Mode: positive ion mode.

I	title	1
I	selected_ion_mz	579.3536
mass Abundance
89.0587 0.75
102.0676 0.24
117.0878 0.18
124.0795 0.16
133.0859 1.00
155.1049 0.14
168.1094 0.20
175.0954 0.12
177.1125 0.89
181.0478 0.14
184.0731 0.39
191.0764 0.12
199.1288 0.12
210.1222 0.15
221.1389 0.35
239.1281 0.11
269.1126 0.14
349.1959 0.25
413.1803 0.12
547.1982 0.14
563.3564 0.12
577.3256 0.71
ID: Unknown. Retention time: 3.8 min.

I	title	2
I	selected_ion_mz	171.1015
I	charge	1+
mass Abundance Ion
79.0535 0.08 C6H7+
81.0693 0.06 C6H9+
83.0484 0.04 C5H7O+
83.0853 0.02 C6H11+
85.0632 0.08
93.0310 0.03
93.0689 0.05 C7H9+
97.0990 0.07
99.0079 0.03 C4H3O3+
99.0440 0.29 C5H7O2+
101.0229 0.37 C4H5O3+
107.0849 0.29 C8H11+
108.0891 0.02
111.0440 0.22 C6H7O2+
111.0800 0.06 C7H11O+
115.0394 0.05 C5H7O3+
125.0952 0.11 C8H13O+
129.0536 0.02 C6H9O3+
135.0790 0.07
143.0690 0.02 C7H11O3+
153.0901 0.09 C9H13O2+
171.1020 1.00 C9H15O3+ (precursor)
ID: Ion formula C9H15O3+; adduct and structure open. (p = 1.00). Retention time: 3.9 min.

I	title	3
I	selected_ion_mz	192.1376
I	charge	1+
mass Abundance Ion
91.0550 0.05 C7H7+
100.0759 0.10 C5H10NO+
117.0710 0.05
118.0660 0.05
119.0491 0.51 C8H7O+
119.0842 0.06
120.0530 0.04
121.0975 0.04
123.0766 0.06
135.0803 0.05 C9H11O+
145.1007 0.05 C11H13+
149.0733 0.05
149.0920 0.04
154.0819 0.05
155.0458 0.05
163.0304 0.04
167.0789 0.06
173.1354 0.05
192.1369 1.00 C12H18NO+ (precursor)
ID: Likely formula C12H17NO ([M+H]+, ion C12H18NO+). (p = 0.96). Retention time: 4.0 min.
Possible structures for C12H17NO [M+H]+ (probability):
  DEET, CCN(CC)C(=O)c1cccc(C)c1 (0.39)
  N,N-diethyl-4-methylbenzamide, CCN(CC)C(=O)c1ccc(C)cc1 (0.09)
  N,N-diethyl-2-methylbenzamide, CCN(CC)C(=O)c1ccccc1C (0.04)
  other (0.48)

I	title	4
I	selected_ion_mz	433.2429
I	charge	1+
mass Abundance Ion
83.0870 0.04
97.1016 0.07 C7H13+
107.0847 0.05 C8H11+
109.1006 0.03
125.0952 0.27 C8H13O+
126.0990 0.04
133.0855 0.02
171.1010 0.26 C9H15O3+
172.1082 0.03
189.1116 0.07 C9H17O4+
190.1149 0.03
227.1279 1.00 C12H19O4+
228.1306 0.12
245.1385 0.72 C12H21O5+
246.1400 0.10
397.2217 0.36 C21H33O7+
398.2242 0.04
415.2324 0.93 C21H35O8+
416.2356 0.15
417.2704 0.02
431.2078 0.03
431.2485 0.04
ID: Tentative composition C21H37O9+. Retention time: 4.2 min.

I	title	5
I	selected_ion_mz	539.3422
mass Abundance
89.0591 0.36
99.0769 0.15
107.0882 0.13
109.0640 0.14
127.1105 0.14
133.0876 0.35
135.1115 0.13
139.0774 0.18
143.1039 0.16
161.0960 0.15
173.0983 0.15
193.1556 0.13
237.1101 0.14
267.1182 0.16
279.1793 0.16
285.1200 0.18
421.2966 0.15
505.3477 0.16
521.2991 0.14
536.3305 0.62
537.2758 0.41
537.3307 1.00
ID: Not annotated. Retention time: 4.4 min.

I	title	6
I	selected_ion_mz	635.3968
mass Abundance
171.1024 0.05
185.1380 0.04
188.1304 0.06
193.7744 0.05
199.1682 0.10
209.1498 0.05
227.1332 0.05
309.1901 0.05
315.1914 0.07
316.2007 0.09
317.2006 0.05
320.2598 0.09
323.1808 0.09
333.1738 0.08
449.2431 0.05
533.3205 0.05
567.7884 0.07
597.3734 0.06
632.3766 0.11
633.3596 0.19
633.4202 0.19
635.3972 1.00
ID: Unknown. Retention time: 5.5 min.

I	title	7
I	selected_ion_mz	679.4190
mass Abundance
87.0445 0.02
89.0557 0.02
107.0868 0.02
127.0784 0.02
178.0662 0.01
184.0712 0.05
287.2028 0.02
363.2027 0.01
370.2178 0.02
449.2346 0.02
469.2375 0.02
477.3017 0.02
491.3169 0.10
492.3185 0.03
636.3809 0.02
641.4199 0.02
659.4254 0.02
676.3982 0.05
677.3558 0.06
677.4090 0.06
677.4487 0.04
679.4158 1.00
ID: No confident match or formula. Retention time: 5.6 min.

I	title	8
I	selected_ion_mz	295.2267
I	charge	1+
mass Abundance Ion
79.0554 0.11
81.0662 0.10
93.0716 0.17
95.0850 0.17 C7H11+
107.0839 0.15
111.0412 0.08
119.0846 0.17 C9H11+
121.1009 0.14 C9H13+
133.1005 0.08 C10H13+
135.1143 0.21
137.0967 0.11 C9H13O+
146.1047 0.09
151.1078 0.17
153.1265 0.13 C10H17O+
159.1172 0.09 C12H15+
175.1319 0.08 C9H19O3+
179.1421 0.85 C12H19O+
180.1426 0.18
254.2832 0.07
277.2156 1.00 C18H29O2+
278.2174 0.31
295.2249 0.30 C18H31O3+ (precursor)
ID: Likely formula C18H30O3 ([M+H]+, ion C18H31O3+). (p = 0.91). Retention time: 5.9 min.

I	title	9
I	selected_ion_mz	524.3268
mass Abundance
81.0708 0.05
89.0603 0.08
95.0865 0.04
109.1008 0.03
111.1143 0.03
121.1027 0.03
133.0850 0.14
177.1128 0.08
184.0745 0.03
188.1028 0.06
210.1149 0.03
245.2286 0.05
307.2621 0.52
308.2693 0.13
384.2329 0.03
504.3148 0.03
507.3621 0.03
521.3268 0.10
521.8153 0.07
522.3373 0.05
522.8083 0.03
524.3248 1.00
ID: No annotation. Retention time: 5.9 min.

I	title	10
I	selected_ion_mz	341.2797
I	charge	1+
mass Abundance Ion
113.0681 0.03
114.0549 0.42 C5H8NO2+
131.0814 1.00 C5H11N2O2+
132.0830 0.08
211.2045 0.03
341.2800 0.56 C19H37N2O3+ (precursor)
ID: Likely formula C19H36N2O3 ([M+H]+, ion C19H37N2O3+). (p = 0.93). Retention time: 6.1 min.
Possible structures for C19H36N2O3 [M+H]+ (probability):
  CCCCCCCCCCCCCC(=O)NCCN1CCOC1=O (in silico) (0.16)
  other (0.84)

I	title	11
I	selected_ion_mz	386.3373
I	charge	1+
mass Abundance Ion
91.0541 0.10 C7H7+
113.0701 0.05 C5H9N2O+
114.0544 0.08 C5H8NO2+
131.0809 0.45 C5H11N2O2+
132.0818 0.03
133.0883 0.04
148.1085 0.03
228.0549 0.03
235.0598 0.03
282.2790 1.00 C18H36NO+
283.2795 0.07
325.3122 0.04
326.3055 0.15 C20H40NO2+
343.3307 0.77 C20H43N2O2+
344.3399 0.17
368.3395 0.09
369.3152 0.15
384.1992 0.04
384.2372 0.03
384.2727 0.03
384.3217 0.04
386.3374 0.79 C21H44N3O3+ (precursor)
ID: Likely formula C21H43N3O3 ([M+H]+, ion C21H44N3O3+). (p = 0.95). Retention time: 6.2 min.
Possible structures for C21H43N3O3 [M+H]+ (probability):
  CCCCCCCCCCCCCCCC(=O)NCCN(CCO)C(N)=O (in silico) (0.21)
  other (0.79)

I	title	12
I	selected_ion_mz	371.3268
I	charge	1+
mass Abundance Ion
88.0770 0.02
115.0866 1.00 C5H11N2O+
116.0705 0.19 C5H10NO2+
116.0890 0.06
133.0966 0.15 C5H13N2O2+
282.2789 0.55 C18H36NO+
283.2655 0.18
310.3076 0.06
326.3073 0.03
343.3323 0.26 C20H43N2O2+
344.3336 0.10
353.3168 0.32 C21H41N2O2+
354.3167 0.09
371.3276 0.58 C21H43N2O3+ (precursor)
ID: Ion formula C21H43N2O3+; adduct and structure open. (p = 1.00). Retention time: 6.3 min.

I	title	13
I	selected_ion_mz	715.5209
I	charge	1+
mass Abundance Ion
85.1010 0.07 C6H13+
87.0437 0.04 C4H7O2+
89.0596 0.46 C4H9O2+
99.1163 0.05 C7H15+
113.1326 0.04 C8H17+
117.0908 0.07 C6H13O2+
133.0860 0.59 C6H13O3+
161.1165 0.05 C8H17O3+
169.1958 0.06
175.0973 0.05
177.1122 0.42
213.2205 0.09 C14H29O+
221.1385 0.16 C10H21O5+
257.2484 0.24
265.1642 0.11 C12H25O6+
301.2736 0.19 C18H37O3+
302.2775 0.06
309.1907 0.08 C14H29O7+
353.2148 0.08 C16H33O8+
397.2440 0.06 C18H37O9+
547.3329 0.09 C24H51O13+
715.5211 1.00 C36H75O13+ (precursor)
ID: Likely formula C36H74O13 ([M+H]+, ion C36H75O13+). Likely class: Organooxygen compounds. (p = 0.96). Retention time: 6.4 min.
Possible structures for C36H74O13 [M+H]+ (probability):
  CCCCCCCCCCCCOCCOCCOCCOCCOCCOCCOCCOCCOCCOCCOCCOCCO (0.30)
  other (0.70)

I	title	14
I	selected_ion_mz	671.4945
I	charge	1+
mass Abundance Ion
85.1012 0.10 C6H13+
87.0436 0.08 C4H7O2+
89.0596 0.63 C4H9O2+
99.1166 0.06 C7H15+
113.1321 0.05 C8H17+
117.0905 0.09 C6H13O2+
133.0855 0.67 C6H13O3+
161.1183 0.04
169.1934 0.09
177.1123 0.44
213.2204 0.09 C14H29O+
221.1384 0.24 C10H21O5+
257.2472 0.27 C16H33O2+
258.2505 0.05
265.1637 0.13 C12H25O6+
301.2747 0.18
302.2764 0.06
309.1903 0.07 C14H29O7+
353.2173 0.06 C16H33O8+
355.2247 0.06 C23H31O3+
503.3073 0.10 C22H47O12+
671.4954 1.00 C34H71O12+ (precursor)
ID: Likely formula C34H70O12 ([M+H]+, ion C34H71O12+). Likely class: Organooxygen compounds. (p = 0.96). Retention time: 6.4 min.
Possible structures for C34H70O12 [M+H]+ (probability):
  CCCCCCCCCCCCOCCOCCOCCOCCOCCOCCOCCOCCOCCOCCOCCO (0.45)
  other (0.55)

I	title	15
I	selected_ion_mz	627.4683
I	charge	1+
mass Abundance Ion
85.1011 0.11 C6H13+
89.0597 0.67 C4H9O2+
113.1327 0.04 C8H17+
117.0912 0.09 C6H13O2+
133.0859 0.66 C6H13O3+
134.0887 0.06
169.1948 0.08 C12H25+
177.1125 0.47
178.1130 0.04
213.2214 0.11 C14H29O+
221.1378 0.17 C10H21O5+
257.2479 0.28 C16H33O2+
258.2503 0.05
265.1652 0.13 C12H25O6+
301.2740 0.22 C18H37O3+
309.1914 0.09 C14H29O7+
353.2175 0.04 C16H33O8+
459.2829 0.18
495.3855 0.04
539.4121 0.04 C28H59O9+
583.4402 0.04 C30H63O10+
627.4684 1.00 C32H67O11+ (precursor)
ID: Likely formula C32H66O11 ([M+H]+, ion C32H67O11+). Likely class: Organooxygen compounds. (p = 0.98). Retention time: 6.4 min.
Possible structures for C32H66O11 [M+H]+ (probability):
  CCCCCCCCCCCCOCCOCCOCCOCCOCCOCCOCCOCCOCCOCCO (0.46)
  other (0.54)

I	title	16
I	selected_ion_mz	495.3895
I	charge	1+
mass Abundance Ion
85.1009 0.14 C6H13+
89.0596 0.93 C4H9O2+
99.1170 0.08 C7H15+
113.1324 0.08 C8H17+
117.0901 0.07 C6H13O2+
133.0857 1.00 C6H13O3+
134.0893 0.06
169.1956 0.15 C12H25+
177.1117 0.57
178.1152 0.04
213.2214 0.16
221.1382 0.17 C10H21O5+
239.1482 0.06 C10H23O6+
257.2474 0.30 C16H33O2+
258.2522 0.04
265.1644 0.06 C12H25O6+
283.1748 0.06 C12H27O7+
301.2744 0.19
327.2015 0.36 C14H31O8+
328.2059 0.07
451.3629 0.05
495.3893 0.79 C26H55O8+ (precursor)
ID: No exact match. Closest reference: Laureth-5, CCCCCCCCCCCCOCCOCCOCCOCCOCCO ([M+H]+ 407.3367), shifted by +88.0524 (+C4H8O2). Likely C26H54O8, observed as [M+H]+. The link is tentative. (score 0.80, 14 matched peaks). Retention time: 6.4 min.

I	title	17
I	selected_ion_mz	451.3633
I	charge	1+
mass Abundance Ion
85.1011 0.16 C6H13+
89.0595 1.00
90.0632 0.05
99.1166 0.07 C7H15+
113.1325 0.09 C8H17+
117.0907 0.04 C6H13O2+
133.0858 0.93
134.0886 0.04
155.0990 0.05
169.1947 0.13 C12H25+
177.1118 0.45
178.1156 0.05
195.1227 0.07 C8H19O5+
213.2214 0.16 C14H29O+
221.1392 0.12
239.1479 0.06 C10H23O6+
257.2484 0.28
283.1746 0.46 C12H27O7+
284.1795 0.05
301.2740 0.12
407.3375 0.05 C22H47O6+
451.3634 0.94 C24H51O7+ (precursor)
ID: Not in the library, but it fragments like Laureth-5 (CCCCCCCCCCCCOCCOCCOCCOCCOCCO) offset by +44.0262 = +C2H4O. Formula C24H50O7, [M+H]+. The link is tentative. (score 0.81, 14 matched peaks). Retention time: 6.4 min.

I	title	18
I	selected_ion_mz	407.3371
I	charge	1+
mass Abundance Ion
85.1014 0.16 C6H13+
87.0421 0.03
89.0597 0.91
90.0631 0.07
99.1176 0.08 C7H15+
113.1324 0.07 C8H17+
127.1468 0.05
133.0858 0.81
134.0896 0.04
151.0971 0.08 C6H15O4+
155.0987 0.05
169.1968 0.09
177.1118 0.30
195.1209 0.06
213.2222 0.08
221.1364 0.06
239.1489 0.53 C10H23O6+
240.1522 0.02
257.2473 0.12
301.2738 0.06
319.2857 0.03
407.3373 1.00 C22H47O6+ (precursor)
ID: [M+H]+ of Laureth-5 (C22H46O6); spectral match. C(COCCOCCOCCOCCCCCCCCCCCC)OCCO Branching and double-bond position are not determined by this spectrum. (Organic oxygen compounds > Organooxygen compounds). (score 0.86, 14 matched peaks). Retention time: 6.5 min.

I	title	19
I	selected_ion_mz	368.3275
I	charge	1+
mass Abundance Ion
113.0705 0.72 C5H9N2O+
114.0748 0.03
130.0972 0.80 C5H12N3O+
131.1011 0.03
282.2794 0.07 C18H36NO+
368.3274 1.00 C21H42N3O2+ (precursor)
ID: Likely formula C21H41N3O2 ([M+H]+, ion C21H42N3O2+). (p = 0.94). Retention time: 6.5 min.
Possible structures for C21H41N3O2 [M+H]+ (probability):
  CCCCCCCCCCCCCCCC(=O)NCCN1CCNC1=O (in silico) (0.24)
  other (0.76)

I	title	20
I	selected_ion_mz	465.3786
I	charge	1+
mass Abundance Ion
85.1007 0.11 C6H13+
89.0595 0.64
90.0626 0.02
99.1163 0.05 C7H15+
113.1323 0.07 C8H17+
127.1485 0.04 C9H19+
133.0858 0.64
134.0893 0.04
177.1126 0.33
178.1148 0.03
183.2113 0.08 C13H27+
195.1225 0.06 C8H19O5+
221.1388 0.07
227.2359 0.03
239.1495 0.06 C10H23O6+
271.2640 0.04
283.1753 1.00 C12H27O7+
284.1790 0.12
285.1812 0.02
315.2891 0.04 C19H39O3+
421.3516 0.02
465.3784 0.63 C25H53O7+ (precursor)
ID: Likely formula C25H52O7 ([M+H]+, ion C25H53O7+). (p = 0.99). Retention time: 6.6 min.
Possible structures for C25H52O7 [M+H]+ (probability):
  CCCCCCCCCCCCCOCCOCCOCCOCCOCCOCCO (0.34)
  CC(C)CCCCCCCCCCOCCOCCOCCOCCOCCOCCO (0.13)
  other (0.53)

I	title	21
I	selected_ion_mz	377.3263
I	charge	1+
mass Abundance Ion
85.1013 0.06 C6H13+
89.0593 0.32
99.1165 0.04
107.0691 0.04 C4H11O3+
113.1325 0.05 C8H17+
127.1468 0.03
133.0858 0.23
151.0954 0.05 C6H15O4+
177.1115 0.10
183.2110 0.03
195.1226 1.00 C8H19O5+
196.1262 0.07
377.3268 0.36 C21H45O5+ (precursor)
ID: Likely formula C21H44O5 ([M+H]+, ion C21H45O5+). Likely class: Organooxygen compounds. (p = 0.98). Retention time: 6.6 min.
Possible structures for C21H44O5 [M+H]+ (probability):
  2-[2-[2-(2-tridecoxyethoxy)ethoxy]ethoxy]ethanol, CCCCCCCCCCCCCOCCOCCOCCOCCO (0.43)
  2-[2-[2-[2-(11-methyldodecoxy)ethoxy]ethoxy]ethoxy]ethanol, CC(C)CCCCCCCCCCOCCOCCOCCOCCO (0.05)
  other (0.52)

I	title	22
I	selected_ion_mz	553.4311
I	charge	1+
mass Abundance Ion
85.1009 0.14 C6H13+
87.0429 0.05 C4H7O2+
89.0594 0.83 C4H9O2+
99.1164 0.09 C7H15+
113.1323 0.08 C8H17+
117.0900 0.06 C6H13O2+
133.0855 0.99 C6H13O3+
134.0891 0.08
177.1118 0.61
178.1151 0.05
183.2125 0.23
184.2158 0.05
221.1383 0.24 C10H21O5+
265.1655 0.06
271.2633 0.13 C17H35O2+
283.1755 0.09 C12H27O7+
315.2883 0.18 C19H39O3+
316.2924 0.05
327.1987 0.10
371.2272 0.85 C16H35O9+
372.2310 0.17
553.4312 1.00 C29H61O9+ (precursor)
ID: Likely formula C29H60O9 ([M+H]+, ion C29H61O9+). Likely class: Organooxygen compounds. (p = 0.98). Retention time: 6.7 min.
Possible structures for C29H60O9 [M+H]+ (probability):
  CCCCCCCCCCCCCOCCOCCOCCOCCOCCOCCOCCOCCO (0.36)
  CC(C)CCCCCCCCCCOCCOCCOCCOCCOCCOCCOCCOCCO (0.05)
  other (0.59)

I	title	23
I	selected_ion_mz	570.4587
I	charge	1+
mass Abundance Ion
85.1004 0.02
89.0596 0.19 C4H9O2+
113.1323 0.02
117.0906 0.02 C6H13O2+
133.0857 0.27 C6H13O3+
177.1118 0.12
183.2095 0.03 C13H27+
221.1364 0.05
265.1648 0.02 C12H25O6+
271.2656 0.03
283.1776 0.02
296.1894 0.02
315.2871 0.05
327.2007 0.05 C14H31O8+
371.2260 0.16 C16H35O9+
372.2333 0.03
509.4029 0.13 C27H57O8+
510.4072 0.04
553.4313 0.57 C29H61O9+
554.4340 0.16
555.4363 0.03
570.4576 1.00 C29H64NO9+ (precursor)
ID: Likely formula C29H60O9 ([M+NH4]+, ion C29H64NO9+). Likely class: Organooxygen compounds. (p = 0.96). Retention time: 6.7 min.
Possible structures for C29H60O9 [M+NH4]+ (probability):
  CCCCCCCCCCCCCOCCOCCOCCOCCOCCOCCOCCOCCO (0.33)
  CC(C)CCCCCCCCCCOCCOCCOCCOCCOCCOCCOCCOCCO (0.07)
  other (0.60)

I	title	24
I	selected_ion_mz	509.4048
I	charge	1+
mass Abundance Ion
85.1011 0.12 C6H13+
89.0596 0.73
99.1174 0.05 C7H15+
113.1318 0.06 C8H17+
117.0896 0.04
127.1485 0.05 C9H19+
133.0858 1.00
134.0888 0.05
135.0998 0.04
177.1125 0.45
178.1160 0.04
183.2110 0.22 C13H27+
221.1381 0.18
227.2377 0.05
239.1496 0.06
265.1656 0.05
271.2625 0.06 C17H35O2+
283.1756 0.07 C12H27O7+
315.2895 0.10 C19H39O3+
327.2013 0.92 C14H31O8+
328.2049 0.17
509.4053 0.63 C27H57O8+ (precursor)
ID: Likely formula C27H56O8 ([M+H]+, ion C27H57O8+). (p = 0.90). Retention time: 6.7 min.
Possible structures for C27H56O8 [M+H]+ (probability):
  CCCCCCCCCCCCCOCCOCCOCCOCCOCCOCCOCCO (0.27)
  CC(C)CCCCCCCCCCOCCOCCOCCOCCOCCOCCOCCO (0.11)
  other (0.62)

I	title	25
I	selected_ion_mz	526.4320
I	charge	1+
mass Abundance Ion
85.1020 0.06 C6H13+
89.0597 0.35
90.0638 0.02
99.1158 0.04
113.1328 0.02
133.0858 0.33
177.1120 0.18
183.2106 0.07 C13H27+
221.1380 0.04
239.1484 0.04
271.2612 0.03
283.1761 0.08
296.1923 0.03
315.2895 0.05
327.2019 0.31 C14H31O8+
328.2073 0.05
340.2165 0.02
465.3790 0.10 C25H53O7+
509.4052 1.00 C27H57O8+
510.4099 0.30
511.4093 0.06
526.4313 0.82 C27H60NO8+ (precursor)
ID: Likely formula C27H56O8 ([M+NH4]+, ion C27H60NO8+). Likely class: Organooxygen compounds. (p = 0.92). Retention time: 6.7 min.
Possible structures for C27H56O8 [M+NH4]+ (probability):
  CCCCCCCCCCCCCOCCOCCOCCOCCOCCOCCOCCO (0.23)
  CC(C)CCCCCCCCCCOCCOCCOCCOCCOCCOCCOCCO (0.16)
  other (0.61)
